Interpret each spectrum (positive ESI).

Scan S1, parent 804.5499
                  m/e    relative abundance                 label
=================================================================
              67.0548                   150               C5H7+
              69.0703                    38
              71.0734                    56
              79.0548                    49               C6H7+
              81.0704                   184               C6H9+
              83.0861                    37
              86.0968                   488             C5H12N+
              93.0702                    63               C7H9+
              95.0859                   130              C7H11+
             109.1013                    50              C8H13+
             123.1168                    36
             146.9816                   999          C2H5NaO4P+
             465.2385                    36
             599.5032                   129
             621.4844                   489
             745.4769                    76
             804.5568                    31 C44H80NNaO8P+ (precursor)
Assignment: C44H80NNaO8P+; most likely C44H80NO8P as [M+Na]+. No structure assigned. (p = 0.95). Retention time: 6.9 min.

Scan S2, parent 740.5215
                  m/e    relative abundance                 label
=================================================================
              55.0548                   178               C4H7+
              57.0705                    45               C4H9+
              67.0548                   802               C5H7+
              69.0704                   246               C5H9+
              71.0858                    35
              79.0547                   214               C6H7+
              81.0703                   918               C6H9+
              83.0859                   139              C6H11+
              91.0545                   108               C7H7+
              93.0702                   245               C7H9+
              95.0858                   709              C7H11+
              97.0648                    33
              97.1016                    84              C7H13+
             105.0701                    89               C8H9+
             107.0857                   154              C8H11+
             109.1013                   290              C8H13+
             119.0858                    84              C9H11+
             121.1012                   142              C9H13+
             123.1168                   177              C9H15+
             133.1010                   102             C10H13+
             135.1170                   109             C10H15+
             137.1327                    64             C10H17+
             147.1164                    80             C11H15+
             149.1323                    63             C11H17+
             161.1323                    67             C12H17+
             163.1482                    56             C12H19+
             175.1485                    66             C13H19+
             245.2258                    47
             263.2360                   137
             306.2779                   115
             337.2741                    67           C21H37O3+
             599.5026                   999
Assignment: Lipid: PE 36:4 (C41H74NO8P, [M+H]+). Retention time: 7.0 min.

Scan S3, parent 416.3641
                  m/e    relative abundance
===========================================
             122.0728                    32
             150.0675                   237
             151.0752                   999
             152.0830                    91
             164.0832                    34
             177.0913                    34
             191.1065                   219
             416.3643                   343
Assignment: No annotation. Retention time: 7.0 min.

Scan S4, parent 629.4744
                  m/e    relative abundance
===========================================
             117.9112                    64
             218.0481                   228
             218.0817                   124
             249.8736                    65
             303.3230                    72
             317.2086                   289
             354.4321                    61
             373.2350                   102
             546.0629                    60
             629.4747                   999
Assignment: Not annotated. Retention time: 7.0 min.

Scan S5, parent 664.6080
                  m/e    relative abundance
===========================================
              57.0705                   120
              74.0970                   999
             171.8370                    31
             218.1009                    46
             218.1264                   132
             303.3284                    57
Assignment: Unknown. Retention time: 7.1 min.

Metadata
MS platform: Q Exactive HF
Study design: Non-targeted metabolomics of extracts from Streptomyces isolates, intended for natural product discovery in a teaching class. Extracts of several isolates are compared with a media blank and a QC mix.
Run type: medium control
Study: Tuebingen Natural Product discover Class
